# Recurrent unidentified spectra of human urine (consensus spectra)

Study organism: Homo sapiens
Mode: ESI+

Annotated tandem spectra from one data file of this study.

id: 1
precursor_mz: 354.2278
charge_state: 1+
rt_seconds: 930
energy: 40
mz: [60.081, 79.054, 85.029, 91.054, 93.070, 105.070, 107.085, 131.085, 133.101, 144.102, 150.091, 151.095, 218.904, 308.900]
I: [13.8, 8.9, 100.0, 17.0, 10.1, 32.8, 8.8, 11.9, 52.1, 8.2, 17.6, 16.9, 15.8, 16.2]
label: ["C3H10N+", "C6H7+", "C4H5O2+", "C7H7+", "C7H9+", "C8H9+", "C8H11+", "C10H11+", "C10H13+", "C7H14NO2+", "C9H12NO+", null, null, null]
Result: Level 3: CAR 12:3;O | C19H31NO5 | [M+H]+.

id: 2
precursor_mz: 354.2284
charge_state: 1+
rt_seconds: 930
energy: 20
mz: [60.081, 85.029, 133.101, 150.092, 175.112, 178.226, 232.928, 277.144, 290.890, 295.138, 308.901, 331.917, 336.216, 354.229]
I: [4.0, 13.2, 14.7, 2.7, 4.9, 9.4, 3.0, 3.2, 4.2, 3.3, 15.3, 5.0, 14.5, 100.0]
label: ["C3H10N+", "C4H5O2+", "C10H13+", "C9H12NO+", "C12H15O+ loss of C7H17NO4", null, null, "C16H21O4+ loss of C3H11NO", null, null, null, null, null, "C19H32NO5+ precursor"]
Result: CAR 12:3;O, C19H31NO5, [M+H]+; acylcarnitine by its class-specific fragments.

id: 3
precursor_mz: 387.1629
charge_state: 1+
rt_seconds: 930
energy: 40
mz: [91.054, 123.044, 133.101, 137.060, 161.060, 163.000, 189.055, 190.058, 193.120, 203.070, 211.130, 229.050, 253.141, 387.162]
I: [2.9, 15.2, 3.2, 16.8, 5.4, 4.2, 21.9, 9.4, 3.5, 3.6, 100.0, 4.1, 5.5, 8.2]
label: [null, "C7H7O2+", null, "C8H9O2+", "C10H9O2+", null, "C11H9O3+ loss of C5H19NaO6", null, null, null, "C10H20NaO3+ loss of C6H8O6", null, "C12H22NaO4+ loss of C4H6O5", "C16H28NaO9+ precursor"]
Result: Ion C16H28NaO9+, likely [M+Na]+ of C16H28O9; structure open.

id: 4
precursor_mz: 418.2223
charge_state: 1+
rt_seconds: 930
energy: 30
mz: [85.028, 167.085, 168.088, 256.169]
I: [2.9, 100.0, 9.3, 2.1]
label: [null, "C13H11+", null, null]
Result: The ion is C23H32NO6+.

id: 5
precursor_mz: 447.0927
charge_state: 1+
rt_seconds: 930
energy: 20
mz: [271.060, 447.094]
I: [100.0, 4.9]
label: ["C15H11O5+ loss of C6H8O6", "C21H19O11+ precursor"]
Result: The ion is C21H19O11+.

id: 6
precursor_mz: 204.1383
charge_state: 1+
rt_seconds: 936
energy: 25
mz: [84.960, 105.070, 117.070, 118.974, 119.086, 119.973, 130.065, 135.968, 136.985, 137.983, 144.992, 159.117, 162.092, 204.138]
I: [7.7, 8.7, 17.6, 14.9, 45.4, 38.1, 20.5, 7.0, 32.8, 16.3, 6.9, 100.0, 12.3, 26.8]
label: [null, "C8H9+ loss of C5H9NO", "C9H9+ loss of C4H9NO", null, "C9H11+ loss of C4H7NO", null, "C9H8N+ loss of C4H10O", null, null, null, null, "C12H15+ loss of CH3NO", "C10H12NO+ loss of C3H6", "C13H18NO+ precursor"]
Result: The ion is C13H18NO+.

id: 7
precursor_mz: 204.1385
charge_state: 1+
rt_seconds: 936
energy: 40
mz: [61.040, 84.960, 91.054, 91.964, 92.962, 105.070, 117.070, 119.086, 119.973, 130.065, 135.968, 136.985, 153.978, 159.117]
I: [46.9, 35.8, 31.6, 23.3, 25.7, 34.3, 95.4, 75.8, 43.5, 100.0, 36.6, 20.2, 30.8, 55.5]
label: [null, null, "C7H7+ loss of C6H11NO", null, null, "C8H9+ loss of C5H9NO", "C9H9+ loss of C4H9NO", "C9H11+ loss of C4H7NO", null, "C9H8N+ loss of C4H10O", null, null, null, "C12H15+ loss of CH3NO"]
Result: The ion is C13H18NO+.

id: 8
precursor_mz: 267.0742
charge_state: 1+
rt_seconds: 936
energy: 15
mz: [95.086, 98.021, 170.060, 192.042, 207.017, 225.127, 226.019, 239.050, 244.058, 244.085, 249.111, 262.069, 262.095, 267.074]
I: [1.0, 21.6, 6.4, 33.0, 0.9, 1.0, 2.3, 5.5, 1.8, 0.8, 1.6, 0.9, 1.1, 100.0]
label: [null, "C2H5NNaO2+ loss of C11H7NO", "C11H8NO+ loss of C2H4NNaO2", "C11H7NNaO+ loss of C2H5NO2", null, null, null, null, null, null, null, null, null, "C13H12N2NaO3+ precursor"]
Result: Ion C13H12N2NaO3+, likely [M+Na]+ of C13H12N2O3; structure open. Class: Carboxylic acids and derivatives.
Candidates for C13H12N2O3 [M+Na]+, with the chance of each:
- 2-[3-(1H-indol-2-yl)prop-2-enoylamino]acetic acid, O=C(O)CNC(=O)C=Cc1cc2ccccc2[nH]1 0.15
- Indolyl-3-acryloylglycine, O=C(O)CNC(=O)C=Cc1c[nH]c2ccccc12 0.14
- other 0.71

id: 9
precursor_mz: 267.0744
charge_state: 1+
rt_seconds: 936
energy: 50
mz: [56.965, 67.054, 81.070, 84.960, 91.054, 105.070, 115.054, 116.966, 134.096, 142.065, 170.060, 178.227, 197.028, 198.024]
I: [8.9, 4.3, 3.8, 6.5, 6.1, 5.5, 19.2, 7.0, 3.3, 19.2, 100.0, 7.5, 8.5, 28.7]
label: [null, "C5H7+", null, null, "C7H7+ loss of C6H5N2NaO3", "C8H9+ loss of C5H3N2NaO3", "C9H7+ loss of C4H5N2NaO3", null, null, "C10H8N+ loss of C3H4NNaO3", "C11H8NO+ loss of C2H4NNaO2", null, null, null]
Result: Ion C13H12N2NaO3+, likely [M+Na]+ of C13H12N2O3; structure open.
Candidates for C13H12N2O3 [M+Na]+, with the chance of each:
- Indolyl-3-acryloylglycine, O=C(O)CNC(=O)C=Cc1c[nH]c2ccccc12 0.48
- 2-[3-(1H-indol-2-yl)prop-2-enoylamino]acetic acid, O=C(O)CNC(=O)C=Cc1cc2ccccc2[nH]1 0.16
- other 0.36

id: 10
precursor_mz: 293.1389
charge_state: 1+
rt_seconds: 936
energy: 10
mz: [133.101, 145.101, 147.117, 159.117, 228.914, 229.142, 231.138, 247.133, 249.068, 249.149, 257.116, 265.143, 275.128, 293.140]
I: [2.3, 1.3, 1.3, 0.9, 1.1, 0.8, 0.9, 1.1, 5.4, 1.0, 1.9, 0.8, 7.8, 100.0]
label: ["C10H13+ loss of C6H8O5", "C11H13+ loss of C5H8O5", "C11H15+ loss of C5H6O5", "C12H15+ loss of C4H6O5", null, null, "C15H19O2+ loss of CH2O3", "C15H19O3+ loss of CH2O2", null, "C15H21O3+ loss of CO2", null, "C15H21O4+ loss of CO", "C16H19O4+ loss of H2O", "C16H21O5+ precursor"]
Result: The ion is C16H21O5+.

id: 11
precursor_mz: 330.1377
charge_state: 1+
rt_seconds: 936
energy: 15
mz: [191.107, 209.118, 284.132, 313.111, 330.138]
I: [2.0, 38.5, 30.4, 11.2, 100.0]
label: ["C12H15O2+ loss of C3H9NO3S", "C12H17O3+ loss of C3H7NO2S", "C14H22NO3S+ loss of CH2O2", "C15H21O5S+ loss of NH3", "C15H24NO5S+ precursor"]
Result: The ion is C15H24NO5S+. Class: Carboxylic acids and derivatives.

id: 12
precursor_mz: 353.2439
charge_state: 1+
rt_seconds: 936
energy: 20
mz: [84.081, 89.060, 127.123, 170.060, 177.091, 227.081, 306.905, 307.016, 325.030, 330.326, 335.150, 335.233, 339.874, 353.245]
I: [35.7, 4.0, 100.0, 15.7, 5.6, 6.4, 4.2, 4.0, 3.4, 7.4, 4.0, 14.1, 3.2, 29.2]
label: ["C5H10N+", null, "C7H15N2+", "C11H8NO+ loss of C8H25NO3", "C11H13O2+ loss of C8H20N2O2", null, null, null, null, null, null, "C19H31N2O3+ loss of H2O", null, "C19H33N2O4+ precursor"]
Result: The ion is C19H33N2O4+.

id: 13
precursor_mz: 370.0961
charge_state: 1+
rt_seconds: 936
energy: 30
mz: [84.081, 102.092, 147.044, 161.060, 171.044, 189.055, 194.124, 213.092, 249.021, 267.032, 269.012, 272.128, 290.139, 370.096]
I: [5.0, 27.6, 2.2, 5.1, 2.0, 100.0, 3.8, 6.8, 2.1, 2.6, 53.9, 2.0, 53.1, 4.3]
label: ["C5H10N+", "C5H12NO+", null, "C10H9O2+", null, "C11H9O3+ loss of C5H11NO4S", null, "C14H13O2+ loss of C2H7NO5S", null, null, "C11H9O6S+ loss of C5H11NO", null, "C16H20NO4+ loss of SO3", "C16H20NO7S+ precursor"]
Result: Level 4: C16H20NO7S+.

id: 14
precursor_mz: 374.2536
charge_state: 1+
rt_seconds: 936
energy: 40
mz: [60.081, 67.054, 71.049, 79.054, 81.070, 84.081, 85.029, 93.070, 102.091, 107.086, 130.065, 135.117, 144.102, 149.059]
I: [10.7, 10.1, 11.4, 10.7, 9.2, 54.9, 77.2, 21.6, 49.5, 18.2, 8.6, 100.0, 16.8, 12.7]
label: ["C3H10N+", "C5H7+", "C4H7O+", "C6H7+", "C6H9+", "C5H10N+", "C4H5O2+", "C7H9+", "C5H12NO+", "C8H11+", "C9H8N+", "C10H15+", "C7H14NO2+", "C9H9O2+"]
Result: Fragments are those of a acylcarnitine. Mass fits CAR 12:1;O2, C19H35NO6, as [M+H]+.

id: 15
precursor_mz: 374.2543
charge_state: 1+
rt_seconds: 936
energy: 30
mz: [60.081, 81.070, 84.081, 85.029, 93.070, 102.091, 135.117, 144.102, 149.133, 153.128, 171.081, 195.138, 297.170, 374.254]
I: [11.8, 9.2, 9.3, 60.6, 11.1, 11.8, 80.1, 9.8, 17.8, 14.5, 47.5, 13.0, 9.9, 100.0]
label: ["C3H10N+", "C6H9+", "C5H10N+", "C4H5O2+", "C7H9+", "C5H12NO+", "C10H15+", "C7H14NO2+", "C11H17+", "C10H17O+", "C12H11O+", "C12H19O2+ loss of C7H17NO4", "C16H25O5+ loss of C3H11NO", "C19H36NO6+ precursor"]
Result: Fragments are those of a acylcarnitine. Mass fits CAR 12:1;O2, C19H35NO6, as [M+H]+.

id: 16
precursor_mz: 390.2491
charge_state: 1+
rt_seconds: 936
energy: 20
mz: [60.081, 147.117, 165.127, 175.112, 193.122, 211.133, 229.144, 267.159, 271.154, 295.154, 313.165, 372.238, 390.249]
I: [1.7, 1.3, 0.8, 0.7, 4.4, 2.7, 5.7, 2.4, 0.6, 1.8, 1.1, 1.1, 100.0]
label: ["C3H10N+", "C11H15+", "C11H17O+", "C12H15O+", "C12H17O2+ loss of C7H19NO5", "C12H19O3+ loss of C7H17NO4", "C12H21O4+ loss of C7H15NO3", null, "C14H23O5+ loss of C5H13NO2", "C16H23O5+ loss of C3H13NO2", "C16H25O6+ loss of C3H11NO", "C19H34NO6+ loss of H2O", "C19H36NO7+ precursor"]
Result: Ion C19H36NO7+, likely [M+H]+ of C19H35NO7; structure open. Class: Fatty Acyls.

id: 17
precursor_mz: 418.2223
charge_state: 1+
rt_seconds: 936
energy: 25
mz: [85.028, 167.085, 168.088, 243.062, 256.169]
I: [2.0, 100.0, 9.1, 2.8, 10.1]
label: [null, "C13H11+", null, null, "C17H22NO+ loss of C6H10O5"]
Result: The ion is C23H32NO6+.

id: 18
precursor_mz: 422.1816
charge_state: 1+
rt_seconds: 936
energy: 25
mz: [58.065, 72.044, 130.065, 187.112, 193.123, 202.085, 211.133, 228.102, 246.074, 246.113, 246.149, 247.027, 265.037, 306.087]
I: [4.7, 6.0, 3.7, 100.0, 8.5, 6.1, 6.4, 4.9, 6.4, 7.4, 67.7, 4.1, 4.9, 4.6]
label: ["C3H8N+", "C3H6NO+", null, "C13H15O+", "C12H17O2+", null, "C12H19O3+", "C14H14NO2+ loss of C7H14O6", null, "C14H16NO3+ loss of C7H12O5", "C15H20NO2+ loss of C6H8O6", null, null, null]
Result: The ion is C21H28NO8+. This ion alone may not settle the call.

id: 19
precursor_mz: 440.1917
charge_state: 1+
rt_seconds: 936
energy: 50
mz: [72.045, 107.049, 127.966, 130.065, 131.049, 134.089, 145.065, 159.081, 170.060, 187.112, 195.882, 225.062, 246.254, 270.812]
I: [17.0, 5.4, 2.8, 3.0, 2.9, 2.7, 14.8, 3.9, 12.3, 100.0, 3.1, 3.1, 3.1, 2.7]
label: ["C3H6NO+", "C7H7O+", null, null, null, null, "C10H9O+", null, "C11H8NO+", "C13H15O+", null, null, null, null]
Result: The ion is C21H30NO9+. Class: Organooxygen compounds.

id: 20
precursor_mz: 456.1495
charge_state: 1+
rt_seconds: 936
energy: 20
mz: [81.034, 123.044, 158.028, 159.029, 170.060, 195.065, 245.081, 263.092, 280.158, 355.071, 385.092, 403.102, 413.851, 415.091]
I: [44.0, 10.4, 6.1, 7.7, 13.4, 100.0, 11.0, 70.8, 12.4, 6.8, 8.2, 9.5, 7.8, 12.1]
label: ["C5H5O+", "C7H7O2+", null, "C6H7O5+", "C11H8NO+", "C10H11O4+", "C14H13O4+", "C14H15O5+ loss of C6H11NO6", null, null, "C20H17O8+ loss of H9NO3", null, null, null]
Result: Ion C20H26NO11+, likely [M+NH4]+ of C20H22O11; structure open.

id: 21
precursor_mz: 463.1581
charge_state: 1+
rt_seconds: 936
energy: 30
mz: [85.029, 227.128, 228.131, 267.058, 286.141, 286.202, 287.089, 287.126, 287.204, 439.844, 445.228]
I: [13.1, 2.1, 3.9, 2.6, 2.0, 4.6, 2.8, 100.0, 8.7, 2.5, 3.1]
label: ["C4H5O2+", null, null, null, null, null, null, "C15H20NaO4+ loss of C6H8O6", null, null, null]
Result: The ion is C21H28NaO10+.

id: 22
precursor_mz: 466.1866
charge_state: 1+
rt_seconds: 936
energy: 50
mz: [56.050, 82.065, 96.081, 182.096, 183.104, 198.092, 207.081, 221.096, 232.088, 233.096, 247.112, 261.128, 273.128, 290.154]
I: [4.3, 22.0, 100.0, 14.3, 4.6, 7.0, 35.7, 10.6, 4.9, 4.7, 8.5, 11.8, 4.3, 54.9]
label: ["C3H6N+", "C5H8N+", "C6H10N+", "C13H12N+", null, "C13H12NO+", "C15H11O+", "C16H13O+", null, "C17H13O+", "C18H15O+", "C19H17O+", "C20H17O+ loss of C6H11NO6", "C20H20NO+ loss of C6H8O6"]
Result: C26H28NO7+ fits the precursor and fragments; [M+H]+ of C26H27NO7. Structure not assigned.

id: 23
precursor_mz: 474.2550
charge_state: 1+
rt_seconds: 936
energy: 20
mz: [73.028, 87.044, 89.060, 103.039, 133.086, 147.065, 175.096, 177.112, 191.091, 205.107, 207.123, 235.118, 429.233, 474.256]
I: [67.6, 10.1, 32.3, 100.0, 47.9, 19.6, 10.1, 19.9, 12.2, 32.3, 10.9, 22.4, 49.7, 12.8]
label: ["C3H5O2+", "C4H7O2+", "C4H9O2+", "C4H7O3+", "C6H13O3+", "C6H11O4+", "C8H15O4+", "C8H17O4+", "C8H15O5+", "C9H17O5+", "C9H19O5+", "C10H19O6+", "C18H37O11+ loss of CH3NO", "C19H40NO12+ precursor"]
Result: Ion C19H40NO12+, likely [M+NH4]+ of C19H36O12; structure open. Class: Carboxylic acids and derivatives.
Candidates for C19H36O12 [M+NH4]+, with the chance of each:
- O=COCCOCCOCCOCCOCCOCCOCCOCCOCC(=O)O (in silico) 0.16
- other 0.84

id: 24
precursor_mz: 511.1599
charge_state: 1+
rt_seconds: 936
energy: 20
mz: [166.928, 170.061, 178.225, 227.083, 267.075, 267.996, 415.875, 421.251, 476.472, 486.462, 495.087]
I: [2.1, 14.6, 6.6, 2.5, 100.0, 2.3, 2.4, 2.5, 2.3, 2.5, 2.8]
label: [null, "C11H8NO+", null, null, "C13H12N2NaO3+", null, null, null, null, null, null]
Result: The ion is C26H24N4NaO6+.

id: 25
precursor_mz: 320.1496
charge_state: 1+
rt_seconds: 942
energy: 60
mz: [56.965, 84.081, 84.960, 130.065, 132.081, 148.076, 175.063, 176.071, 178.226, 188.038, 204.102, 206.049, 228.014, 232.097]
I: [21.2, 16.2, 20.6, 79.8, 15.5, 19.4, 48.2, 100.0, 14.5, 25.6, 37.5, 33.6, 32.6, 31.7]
label: [null, "C5H10N+", null, "C9H8N+ loss of C8H14O5", "C9H10N+ loss of C8H12O5", "C9H10NO+ loss of C8H12O4", "C10H9NO2+•", "C10H10NO2+ loss of C7H12O3", null, null, "C12H14NO2+ loss of C5H8O3", null, null, "C13H14NO3+ loss of C4H8O2"]
Result: Ion C17H22NO5+, likely [M+H]+ of C17H21NO5; structure open.

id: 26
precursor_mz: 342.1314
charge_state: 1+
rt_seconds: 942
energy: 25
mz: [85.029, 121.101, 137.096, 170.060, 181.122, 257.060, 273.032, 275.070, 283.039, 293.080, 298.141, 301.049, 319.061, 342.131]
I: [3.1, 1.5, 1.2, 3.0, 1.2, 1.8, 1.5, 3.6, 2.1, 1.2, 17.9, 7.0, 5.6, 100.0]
label: ["C4H5O2+", "C9H13+", "C9H13O+", "C11H8NO+ loss of C6H13NaO4", "C11H17O2+ loss of C6H4NNaO3", null, null, null, null, null, "C16H21NNaO3+ loss of CO2", null, null, "C17H21NNaO5+ precursor"]
Result: The ion is C17H21NNaO5+.

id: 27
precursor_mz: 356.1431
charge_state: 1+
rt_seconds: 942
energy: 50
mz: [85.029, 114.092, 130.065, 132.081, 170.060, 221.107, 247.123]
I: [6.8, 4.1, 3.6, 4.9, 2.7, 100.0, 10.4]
label: ["C4H5O2+", "C6H12NO+", null, "C9H10N+", null, "C15H13N2+ loss of C4H9NO2S", "C17H15N2+ loss of C2H7NO2S"]
Result: Ion C19H22N3O2S+, likely [M+H]+ of C19H21N3O2S; structure open. Class: Benzothiazepines.
Candidates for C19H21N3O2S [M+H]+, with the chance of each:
- O=S1c2ccccc2N=C(N2CCN(CCO)CC2)c2ccccc21 (in silico) 0.22
- other 0.78

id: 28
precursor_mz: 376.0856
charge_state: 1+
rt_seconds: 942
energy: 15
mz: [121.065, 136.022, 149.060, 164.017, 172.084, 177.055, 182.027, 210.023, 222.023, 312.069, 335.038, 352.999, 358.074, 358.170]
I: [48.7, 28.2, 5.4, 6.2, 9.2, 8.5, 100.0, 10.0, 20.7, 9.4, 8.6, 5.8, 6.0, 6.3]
label: ["C8H9O+", "C7H6NS+", "C9H9O2+", "C8H6NOS+", null, "C10H9O3+ loss of C8H9NO3S", "C8H8NO2S+ loss of C10H10O4", "C9H8NO3S+ loss of C9H10O3", "C10H8NO3S+ loss of C8H10O3", "C17H14NO3S+ loss of CH2O2 + H2O", null, null, "C18H16NO5S+ loss of H2O", null]
Result: Ion C18H18NO6S+, likely [M+H]+ of C18H17NO6S; structure open.

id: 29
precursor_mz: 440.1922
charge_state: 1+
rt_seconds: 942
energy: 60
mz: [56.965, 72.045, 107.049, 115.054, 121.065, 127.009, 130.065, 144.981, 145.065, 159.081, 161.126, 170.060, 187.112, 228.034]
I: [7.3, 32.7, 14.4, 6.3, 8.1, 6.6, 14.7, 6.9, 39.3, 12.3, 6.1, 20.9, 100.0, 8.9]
label: [null, "C3H6NO+", "C7H7O+", "C9H7+", "C8H9O+", null, "C9H8N+", null, "C10H9O+", "C11H11O+", null, "C11H8NO+", "C13H15O+", null]
Result: The ion is C21H30NO9+. Class: Organooxygen compounds.

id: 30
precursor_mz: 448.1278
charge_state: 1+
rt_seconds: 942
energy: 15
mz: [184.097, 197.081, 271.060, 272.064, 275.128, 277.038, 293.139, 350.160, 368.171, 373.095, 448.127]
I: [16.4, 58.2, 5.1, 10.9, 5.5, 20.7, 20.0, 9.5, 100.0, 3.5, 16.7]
label: ["C9H14NO3+", "C10H13O4+", "C15H11O5+ loss of C3H15NO5S", null, "C16H19O4+ loss of C2H7NO6S", "C10H13O7S+ loss of C8H13NO3", "C16H21O5+ loss of C2H5NO5S", "C18H24NO6+ loss of H2O4S", "C18H26NO7+ loss of SO3", null, "C18H26NO10S+ precursor"]
Result: Precursor ion composition C18H26NO10S+; no structure assigned.

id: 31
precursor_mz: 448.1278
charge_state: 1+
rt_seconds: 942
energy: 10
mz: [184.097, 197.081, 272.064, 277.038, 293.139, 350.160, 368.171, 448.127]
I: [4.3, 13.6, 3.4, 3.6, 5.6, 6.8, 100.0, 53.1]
label: ["C9H14NO3+", "C10H13O4+", null, null, "C16H21O5+ loss of C2H5NO5S", "C18H24NO6+ loss of H2O4S", "C18H26NO7+ loss of SO3", "C18H26NO10S+ precursor"]
Result: Formula only (level 4): ion C18H26NO10S+; adduct uncertain.

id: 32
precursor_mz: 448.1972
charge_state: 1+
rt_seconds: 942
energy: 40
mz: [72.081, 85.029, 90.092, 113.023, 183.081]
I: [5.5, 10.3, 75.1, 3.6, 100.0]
label: ["C4H10N+", "C4H5O2+", "C4H12NO+", null, "C13H11O+"]
Result: Ion formula probably C23H30NO8+.

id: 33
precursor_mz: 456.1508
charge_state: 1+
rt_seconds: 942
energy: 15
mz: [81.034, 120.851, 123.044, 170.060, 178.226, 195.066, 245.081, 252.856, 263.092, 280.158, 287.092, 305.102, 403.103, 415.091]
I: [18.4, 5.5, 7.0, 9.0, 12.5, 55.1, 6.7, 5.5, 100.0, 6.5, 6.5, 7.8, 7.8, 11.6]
label: ["C5H5O+", null, "C7H7O2+", "C11H8NO+", null, "C10H11O4+", "C14H13O4+", null, "C14H15O5+ loss of C6H11NO6", null, "C16H15O5+ loss of C4H11NO6", "C16H17O6+ loss of C4H9NO5", "C20H19O9+ loss of 2 H2O + NH3", null]
Result: Ion C20H26NO11+, likely [M+NH4]+ of C20H22O11; structure open. Class: Organooxygen compounds.
